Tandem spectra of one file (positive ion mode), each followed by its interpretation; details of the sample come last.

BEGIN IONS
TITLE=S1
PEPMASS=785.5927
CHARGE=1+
81.0700 6 C6H9+
95.0855 5 C7H11+
107.0855 4
109.1012 4 C8H13+
121.1013 5
135.1170 8 C10H15+
147.1169 5 C11H15+
149.1326 6 C11H17+
161.1324 6 C12H17+
163.1481 4 C12H19+
175.1482 6 C13H19+
181.1224 3
189.1640 5 C14H21+
195.1382 7 C12H19O2+
201.1641 3
203.1796 3
215.1794 10 C16H23+
221.1535 6 C14H21O2+
229.1948 4 C17H25+
243.2104 6 C18H27+
247.1689 5 C16H23O2+
261.1844 3
275.2000 4
321.2570 6 C24H33+
339.2681 14 C24H35O+
340.2717 4
357.2787 100 C24H37O2+
358.2820 29
END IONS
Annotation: The ion is C48H81O8+. Class: Steroids and steroid derivatives. RT 301 s.
Possible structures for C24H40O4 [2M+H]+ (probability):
  Deoxycholic acid, CC(CCC(=O)O)C1CCC2C3CCC4CC(O)CCC4(C)C3CC(O)C12C, p=0.30
  other, p=0.70

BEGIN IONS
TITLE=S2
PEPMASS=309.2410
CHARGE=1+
55.0548 19 C4H7+
67.0546 62 C5H7+
69.0703 30 C5H9+
79.0544 30 C6H7+
81.0701 86 C6H9+
83.0857 29 C6H11+
93.0700 46 C7H9+
95.0856 78 C7H11+
97.1013 26 C7H13+
99.0805 24 C6H11O+
107.0858 44 C8H11+
109.1014 52 C8H13+
119.0858 25 C9H11+ (C10H22O3 lost)
121.1014 95
123.0442 37
123.1170 20 C9H15+ (C10H18O3 lost)
133.1015 32 C10H13+ (C9H20O3 lost)
135.1171 85 C10H15+ (C9H18O3 lost)
145.1017 18
147.1171 33 C11H15+ (C8H18O3 lost)
149.1328 34 C11H17+ (C8H16O3 lost)
151.1118 25 C10H15O+ (C9H18O2 lost)
159.1170 20
161.1329 21 C12H17+ (C7H16O3 lost)
259.2055 19 C18H27O+ (CH6O2 lost)
277.2157 100 C18H29O2+ (CH4O lost)
278.2190 22
293.2116 35
END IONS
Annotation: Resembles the [M+H-H2O]+ spectrum of FA 18:1;O methyl ester (m/z 295.2632); the precursor differs by +O -H2. 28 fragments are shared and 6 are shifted. That gives C19H33O3+. Reads as CH2 oxidized to a carbonyl. The scaffold is a hypothesis. RT 303 s.

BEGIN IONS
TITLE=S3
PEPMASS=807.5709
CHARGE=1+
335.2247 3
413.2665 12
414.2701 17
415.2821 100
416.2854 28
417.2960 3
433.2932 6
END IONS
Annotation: The ion is C48H80NaO8+. Class: Steroids and steroid derivatives. RT 302 s.

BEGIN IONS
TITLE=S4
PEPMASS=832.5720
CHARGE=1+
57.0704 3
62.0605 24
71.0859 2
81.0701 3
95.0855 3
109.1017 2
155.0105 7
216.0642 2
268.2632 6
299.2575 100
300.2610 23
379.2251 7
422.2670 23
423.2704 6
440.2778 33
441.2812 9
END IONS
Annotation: No confident match or formula. RT 302 s.

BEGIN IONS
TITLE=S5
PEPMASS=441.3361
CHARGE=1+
81.0700 24 C6H9+
95.0855 51 C7H11+
107.0856 32 C8H11+
109.1013 37 C8H13+
119.0857 40 C9H11+
121.1013 36
123.1169 17 C9H15+
133.1013 26 C10H13+
135.1171 19 C10H15+
145.1013 27 C11H13+
147.1170 28 C11H15+
149.0963 19 C10H13O+
149.1326 23 C11H17+
159.1169 25 C12H15+
161.1325 34 C12H17+
163.1481 18 C12H19+
173.1326 38 C13H17+
175.1483 27 C13H19+
177.1640 46 C13H21+
187.1484 70 C14H19+
189.1641 38 C14H21+
201.1641 33 C15H21+
203.1798 20 C15H23+
219.1382 21 C14H19O2+
233.1535 100 C15H21O2+
234.1570 17
247.1690 23 C16H23O2+ (C13H22O lost)
300.2607 17
END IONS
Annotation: The ion is C29H45O3+. Class: Prenol lipids. RT 304 s.

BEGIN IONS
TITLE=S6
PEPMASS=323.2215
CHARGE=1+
67.0546 2
69.0702 3
81.0700 5 C6H9+
83.0857 3
95.0856 6 C7H11+
97.1013 3
107.0856 2
109.1014 3
111.0442 3
121.1015 2
123.0442 100 C7H7O2+
124.0476 8
135.1171 2
137.0600 3
149.0599 4 C9H9O2+ (C10H22O2 lost)
163.0753 6 C10H11O2+ (C9H20O2 lost)
275.1999 2
277.2160 4
305.2105 45 C19H29O3+ (H2O lost)
306.2138 12
END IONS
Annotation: The ion is C19H31O4+. RT 299 s.

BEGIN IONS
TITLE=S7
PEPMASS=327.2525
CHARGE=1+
67.0546 38 C5H7+
69.0702 23 C5H9+
71.0859 36 C5H11+
81.0701 61 C6H9+
83.0857 25 C6H11+
93.0699 28 C7H9+
95.0856 52 C7H11+
97.1013 21 C7H13+
99.0805 43
107.0856 30 C8H11+
109.1014 44 C8H13+
119.0858 19 C9H11+
121.1015 29
123.1170 19 C9H15+
125.0964 16 C8H13O+
133.1014 19 C10H13+ (C9H22O4 lost)
135.1172 35 C10H15+ (C9H20O4 lost)
141.1277 55
147.1172 21 C11H15+ (C8H20O4 lost)
149.1328 15 C11H17+ (C8H18O4 lost)
161.1326 25 C12H17+ (C7H18O4 lost)
163.1119 15
169.1223 24 C10H17O2+ (C9H18O2 lost)
277.2157 66 C18H29O2+ (CH6O2 lost)
278.2194 16
295.2261 100 C18H31O3+ (CH4O lost)
296.2295 29
311.2025 23
END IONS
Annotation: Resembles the [M+H-H2O]+ spectrum of FA 18:1;O methyl ester (m/z 295.2632); the precursor differs by +O2. (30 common, 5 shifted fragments) Ion formula C19H35O4+. Likely change: two more oxygens. Treat the relationship as a lead only. RT 299 s.

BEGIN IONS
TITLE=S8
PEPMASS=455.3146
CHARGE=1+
81.0700 29 C6H9+
93.0699 19 C7H9+
95.0856 55 C7H11+
105.0700 17 C8H9+
107.0856 38 C8H11+
109.1013 39 C8H13+
119.0857 26 C9H11+
121.1013 48
133.1014 23 C10H13+
135.1171 32 C10H15+
145.1014 24 C11H13+
147.1170 25 C11H15+
149.0962 23 C10H13O+
149.1327 50 C11H17+
157.1012 23 C12H13+
159.1168 35 C12H15+
161.1325 21 C12H17+
173.1326 33 C13H17+
175.1476 22 C13H19+
177.1639 100 C13H21+
183.1171 17 C14H15+
185.1327 20 C14H17+
187.1484 24 C14H19+
189.1640 27 C14H21+
191.1797 16 C14H23+
203.1797 16 C15H23+
219.1381 22 C14H19O2+
285.2421 35 C17H33O3+ (C12H10O lost)
END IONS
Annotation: The ion is C29H43O4+. RT 299 s.

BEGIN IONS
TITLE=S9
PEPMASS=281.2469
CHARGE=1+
55.0548 36 C4H7+
57.0704 66 C4H9+
67.0546 43 C5H7+
69.0702 93 C5H9+
71.0858 61 C5H11+
79.0544 14 C6H7+
81.0701 100 C6H9+
83.0857 82 C6H11+ (C12H22O2 lost)
85.1013 24 C6H13+ (C12H20O2 lost)
91.0542 13 C7H7+ (C11H26O2 lost)
93.0700 31 C7H9+ (C11H24O2 lost)
95.0856 98 C7H11+ (C11H22O2 lost)
97.1013 74 C7H13+ (C11H20O2 lost)
105.0702 16 C8H9+ (C10H24O2 lost)
107.0857 26 C8H11+ (C10H22O2 lost)
109.1014 55 C8H13+ (C10H20O2 lost)
111.1170 31 C8H15+ (C10H18O2 lost)
119.0857 24 C9H11+ (C9H22O2 lost)
121.1014 38
123.1170 35 C9H15+ (C9H18O2 lost)
133.1013 30 C10H13+ (C8H20O2 lost)
135.1171 24 C10H15+ (C8H18O2 lost)
137.1327 15 C10H17+ (C8H16O2 lost)
147.1173 24 C11H15+ (C7H18O2 lost)
149.1328 17 C11H17+ (C7H16O2 lost)
161.1324 21
245.2263 26 C18H29+ (2 H2O lost)
263.2372 15 C18H31O+ (H2O lost)
END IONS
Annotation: The ion is C18H33O2+. Class: Fatty Acyls. RT 307 s.

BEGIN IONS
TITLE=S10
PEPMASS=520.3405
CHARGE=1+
60.0812 4
86.0965 14 C5H12N+
104.1071 46 C5H14NO+
105.1105 3
125.0000 5 C2H6O4P+
149.0961 2
184.0736 100 C5H15NO4P+
185.0771 6
502.3290 2
520.3398 6 C26H51NO7P+ precursor
END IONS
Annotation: [M+H]+ of LPC 18:2, C26H50NO7P (rule-based lipid annotation). The chain is known only by its carbons and double bonds. RT 305 s.

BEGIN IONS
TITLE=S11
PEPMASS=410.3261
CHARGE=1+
81.0700 10 C6H9+
84.0809 7
93.0699 4 C7H9+
95.0855 10 C7H11+
107.0856 7 C8H11+
109.1013 8 C8H13+
121.1014 8
133.1014 6 C10H13+
135.1171 10 C10H15+
147.1171 7 C11H15+
149.1327 10 C11H17+
161.1325 9 C12H17+
163.1482 6 C12H19+
175.1483 8 C13H19+
189.1640 6 C14H21+
195.1384 7 C12H19O2+
201.1642 5 C15H21+
203.1798 4 C15H23+
215.1796 12 C16H23+ (C8H21NO4 lost)
221.1537 7 C14H21O2+ (C10H23NO2 lost)
229.1949 5
243.2103 6
247.1690 5
321.2573 6 C24H33+ (H11NO4 lost)
339.2677 13 C24H35O+ (H9NO3 lost)
356.2668 5
357.2788 100 C24H37O2+ (2 H2O + NH3 lost)
358.2821 33
END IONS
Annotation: The ion is C24H44NO4+. Class: Steroids and steroid derivatives. RT 301 s.

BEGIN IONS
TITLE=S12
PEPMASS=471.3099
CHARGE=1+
81.0701 52 C6H9+
95.0856 98 C7H11+
107.0856 67 C8H11+
109.1014 66 C8H13+
119.0858 64 C9H11+
121.1014 77
133.1013 54 C10H13+
135.1171 55 C10H15+
145.1014 75 C11H13+
147.1170 57 C11H15+
149.0963 53 C10H13O+
149.1327 79 C11H17+
157.1013 40 C12H13+
159.1169 86 C12H15+
161.1325 49 C12H17+
171.1170 41 C13H15+
173.1327 100 C13H17+
175.1484 57 C13H19+
177.1640 91 C13H21+
183.1172 39
185.1328 53
187.1484 73 C14H19+
191.1463 45
199.1486 46 C15H19+
219.1382 42 C14H19O2+
407.2939 40
453.2982 58 C29H41O4+ (H2O lost)
471.3112 50 C29H43O5+ precursor
END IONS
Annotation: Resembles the [M+H]+ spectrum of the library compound (CC1(C(=O)O)CCC2(C)CCC3(C)C(=C2C1)CC(=O)C1C2(C)CCC(=O)C(C)(C)C2CCC13C, m/z 469.3312); the precursor differs by +O -CH2. 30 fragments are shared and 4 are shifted. That gives C29H42O5 ([M+H]+). The formula is firmer than the structure. RT 298 s.

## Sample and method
Source: Mus musculus
MS platform: Q-Exactive
Preparation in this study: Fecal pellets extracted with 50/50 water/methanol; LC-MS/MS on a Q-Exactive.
Sample metadata: time: collection 1; cage: 3; latitude and longitude as deposited: 32.84 N, 117.26 W; treatment: room air control; genotype: LDLR knockout; dose: 8 weeks; setting: On counter; medium: high-fat diet; extract: 50/50 water/methanol; material: feces
Project: Mouse Fecal Metabolites
